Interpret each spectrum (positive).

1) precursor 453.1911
453.190 <999>[C26H29O7+ (precursor)] 285.112 <539>[C17H17O4+] 261.112 <154>[C15H17O4+] 105.070 <114>[C8H9+] 167.070 <82>[C9H11O3+] 243.101 <82>[C15H15O3+] 215.106 <71>[C14H15O2+] 231.101 <68>[C14H15O3+] 133.065 <44>[C9H9O+] 259.095 <42>
Annotation?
Ion formula probably C26H29O7+. Estimated probability 0.61. Eluted at 392 s.

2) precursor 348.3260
348.326 <999>[C23H42NO+ (precursor)] 91.055 <811>[C7H7+] 58.066 <153>[C3H8N+] 256.264 <103>[C16H34NO+ (C7H8 lost)] 211.206 <51>[C14H27O+] 69.070 <41>[C5H9+] 95.086 <31> 136.112 <31> 240.268 <25>
Identity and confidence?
Ion formula C23H42NO+; adduct and structure open. Class: Benzene and substituted derivatives. Estimated probability 1.00. Eluted at 343 s.

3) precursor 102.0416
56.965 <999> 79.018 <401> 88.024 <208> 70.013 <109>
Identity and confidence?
No annotation. Eluted at 380 s.

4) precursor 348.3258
348.326 <999>[C23H42NO+ (precursor)] 91.055 <910>[C7H7+] 58.066 <287>[C3H8N+] 256.263 <228>[C16H34NO+ (C7H8 lost)]
Annotation?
Ion formula C23H42NO+; adduct and structure open. Estimated probability 1.00. Eluted at 312 s.

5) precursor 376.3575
376.357 <999>[C25H46NO+ (precursor)] 91.055 <857>[C7H7+] 58.066 <296>[C3H8N+] 284.294 <212>[C18H38NO+ (C7H8 lost)]
What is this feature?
Ion C25H46NO+, likely [M]+ of C25H46NO; structure open. Estimated probability 0.97. Eluted at 348 s.
Ranked candidates for C25H46NO [M]+: C[N+](C)(CCCCCCCCCCCCCCCCO)Cc1ccccc1 (in silico): 18%; something else: 82%

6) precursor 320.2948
107.049 <999>[C7H7O+] 320.294 <783>[C21H38NO+ (precursor)] 58.066 <246>[C3H8N+] 214.253 <239>[C14H32N+] 212.237 <156>[C14H30N+]
Best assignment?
Ion C21H38NO+, likely [M]+ of C21H38NO; structure open. Estimated probability 0.82. Eluted at 355 s.
Ranked candidates for C21H38NO [M]+: dodecyl-[(3-hydroxyphenyl)methyl]-dimethylazanium, CCCCCCCCCCCC[N+](C)(C)Cc1cccc(O)c1: 15%; CCCCCCCCCCCC[N+](C)(C)Cc1ccc(O)cc1 (in silico): 14%; dodecyl-[(2-hydroxyphenyl)methyl]-dimethylazanium, CCCCCCCCCCCC[N+](C)(C)Cc1ccccc1O: 12%; something else: 59%

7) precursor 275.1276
275.127 <999>[C16H19O4+ (precursor)] 245.080 <468>[C14H13O4+ (C2H6 lost)] 260.104 <104>[C15H16O4+•] 210.950 <57> 84.960 <53> 199.075 <34>[C13H11O2+ (C3H8O2 lost)] 70.076 <29> 259.096 <26>[C15H15O4+ (CH4 lost)] 227.071 <22>[C14H11O3+ (C2H8O lost)] 228.961 <16>
What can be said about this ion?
Ion formula C16H19O4+; adduct and structure open. Estimated probability 0.97. Eluted at 306 s.

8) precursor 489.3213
251.127 <999>[C14H19O4+] 233.117 <458>[C14H17O3+] 453.300 <390>[C29H41O4+ (2 H2O lost)] 471.311 <289>[C29H43O5+ (H2O lost)] 149.059 <170>[C9H9O2+] 399.252 <156>[C25H35O4+ (C4H10O2 lost)] 81.070 <150>[C6H9+] 107.086 <149>[C8H11+] 203.179 <145>[C15H23+] 93.070 <136>[C7H9+]
Identity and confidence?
Ion formula C29H45O6+; adduct and structure open. Estimated probability 0.99. Eluted at 421 s.

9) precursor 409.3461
107.086 <999>[C8H11+] 409.347 <910>[C29H45O+ (precursor)] 205.159 <882>[C14H21O+] 95.086 <828>[C7H11+] 203.179 <781>[C15H23+] 121.101 <541>[C9H13+] 177.164 <491>[C13H21+] 93.070 <357>[C7H9+] 109.101 <357>[C8H13+] 133.101 <332>[C10H13+]
Which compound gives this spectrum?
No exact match. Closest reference: Katonic acid, CC1(C(=O)O)CCC2(C)CCC3(C)C(=CCC4C5(C)CCC(O)C(C)(C)C5CCC43C)C2C1 ([M+H-H2O]+ 439.3571), shifted by -30.0106 (-CH2O). (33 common, 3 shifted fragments) That gives C29H45O+. The formula is firmer than the structure. Eluted at 395 s.

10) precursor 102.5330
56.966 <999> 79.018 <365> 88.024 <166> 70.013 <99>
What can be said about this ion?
Unknown. Eluted at 372 s.

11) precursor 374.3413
374.341 <999>[C25H44NO+ (precursor)] 91.055 <948>[C7H7+] 58.066 <293>[C3H8N+] 282.279 <235>[C18H36NO+ (C7H8 lost)] 255.231 <213>
Annotation?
Ion C25H44NO+, likely [M]+ of C25H44NO; structure open. Estimated probability 0.95. Eluted at 368 s.
Ranked candidates for C25H44NO [M]+: benzyl-hexadecanoyl-dimethylazanium, CCCCCCCCCCCCCCCC(=O)[N+](C)(C)Cc1ccccc1: 16%; CC(=O)CCCCCCCCCCCCCC[N+](C)(C)Cc1ccccc1 (in silico): 14%; something else: 70%

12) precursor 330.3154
91.055 <999>[C7H7+] 330.314 <975>[C23H40N+ (precursor)] 58.066 <355>[C3H8N+] 238.252 <212>[C16H32N+ (C7H8 lost)]
Identity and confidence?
Ion formula C23H40N+; adduct and structure open. Estimated probability 1.00. Eluted at 395 s.

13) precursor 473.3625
455.351 <999>[C30H47O3+ (H2O lost)] 251.164 <919>[C15H23O3+] 149.132 <700>[C11H17+] 121.101 <625>[C9H13+] 107.086 <495>[C8H11+] 109.101 <450>[C8H13+] 123.117 <413>[C9H15+] 93.070 <379>[C7H9+] 167.106 <356>[C10H15O2+] 195.101 <347>[C11H15O3+]
Annotation?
Level 3: related to the [M+H-H2O]+ ion of Asiatic Acid, CC1CCC2(C(=O)O)CCC3(C)C(=CCC4C5(C)CC(O)C(O)C(C)(CO)C5CCC43C)C2C1C, with +H2 (+2.0157 Da). (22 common, 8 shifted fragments) Ion formula C30H49O4+. The link is tentative. Eluted at 424 s.

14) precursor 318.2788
91.055 <999>[C7H7+] 318.278 <989>[C21H36NO+ (precursor)] 58.066 <331>[C3H8N+] 226.216 <251>[C14H28NO+ (C7H8 lost)] 103.007 <66> 188.023 <46> 202.038 <38> 121.017 <37> 258.147 <34>
Which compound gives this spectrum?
Ion C21H36NO+, likely [M]+ of C21H36NO; structure open. Estimated probability 0.92. Eluted at 283 s.
Ranked candidates for C21H36NO [M]+: CC(=O)CCCCCCCCCC[N+](C)(C)Cc1ccccc1 (in silico): 23%; something else: 77%

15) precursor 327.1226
327.122 <999>[C19H19O5+ (precursor)] 312.099 <331>[C18H16O5+•] 311.091 <158>[C18H15O5+ (CH4 lost)] 284.104 <63>[C17H16O4+•] 262.929 <36> 269.081 <33>[C16H13O4+ (C3H6O lost)] 283.096 <32>[C17H15O4+ (C2H4O lost)] 167.034 <30>[C8H7O4+] 135.044 <13> 56.966 <11>
What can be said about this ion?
Ion formula C19H19O5+; adduct and structure open. Estimated probability 1.00. Eluted at 410 s.

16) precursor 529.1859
167.034 <999>[C8H7O4+] 255.065 <836>[C15H11O4+] 359.127 <739>[C23H19O4+] 425.123 <443>[C23H21O8+] 131.049 <318>[C9H7O+] 393.096 <230>[C22H17O7+] 273.075 <192>[C15H13O5+] 227.069 <185> 153.055 <174>[C8H9O3+] 171.065 <135>[C8H11O4+]
What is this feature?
Ion C31H29O8+, likely [M+H]+ of C31H28O8; structure open. Estimated probability 0.95. Eluted at 358 s.

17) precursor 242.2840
242.284 <999>[C16H36N+ (precursor)] 57.071 <139>[C4H9+] 71.086 <104>[C5H11+] 84.960 <48> 219.005 <35> 74.097 <33>[C4H12N+]
Best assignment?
Ion formula C16H36N+; adduct and structure open. Class: Organonitrogen compounds. Estimated probability 1.00. Eluted at 346 s.

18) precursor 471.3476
471.346 <999>[C30H47O4+ (precursor)] 119.085 <142>[C9H11+] 95.086 <118>[C7H11+] 107.086 <115>[C8H11+] 189.163 <98>[C14H21+] 105.070 <95>[C8H9+] 121.101 <71>[C9H13+] 133.101 <70>[C10H13+] 135.116 <67> 425.340 <67>
Best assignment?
Tentative: enoxolone (C30H46O4, [M+H]+), CC1(C(=O)O)CCC2(C)CCC3(C)C(=CC(=O)C4C5(C)CCC(O)C(C)(C)C5CCC43C)C2C1, or a close isomer. Ambiguous: CC1(C(=O)O)CCC2(C)CCC3(C)C(=C2C1)CC(=O)C1C2(C)CCC(O)C(C)(C)C2CCC13C fits too. Eluted at 391 s.

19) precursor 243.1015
243.101 <999>[C15H15O3+ (precursor)] 187.075 <218>[C12H11O2+ (C3H4O lost)] 215.107 <176>[C14H15O2+ (CO lost)] 228.078 <100>[C14H12O3+•] 225.091 <81>[C15H13O2+ (H2O lost)] 56.966 <41> 215.070 <33>[C13H11O3+ (C2H4 lost)] 159.080 <27>[C11H11O+ (C4H4O2 lost)] 83.013 <14>[C4H3O2+] 183.080 <11>[C13H11O+ (C2H4O2 lost)]
What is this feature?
Ion formula C15H15O3+; adduct and structure open. Estimated probability 1.00. Eluted at 297 s.

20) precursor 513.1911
359.127 <999>[C23H19O4+] 131.049 <305>[C9H7O+] 91.055 <286>[C7H7+] 255.065 <167>[C15H11O4+] 83.013 <77>[C4H3O2+] 267.064 <53>[C16H11O4+] 103.054 <47>[C8H7+] 243.102 <46>[C15H15O3+] 211.075 <35> 105.034 <33>
What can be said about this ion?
Ion C31H29O7+, likely [M+H]+ of C31H28O7; structure open. Estimated probability 0.97. Eluted at 405 s.
Ranked candidates for C31H28O7 [M+H]+: COc1cc(O)c(C(c2ccccc2)c2c(O)c(C)c(O)c3c2OC(c2ccccc2)CC3=O)c(O)c1C: 10%; something else: 90%

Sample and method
MS platform: Q Exactive Plus
Run details: extract: methanol/dichloromethane/ethyl acetate/acetonitrile 1:1:1:1; setting: city: Ladera Ranch; method: C18 reverse phase, positive mode, Q Exactive Plus; material: backyard soil; state: CA
Title: Universtiy of Oklahoma USA soils 2019
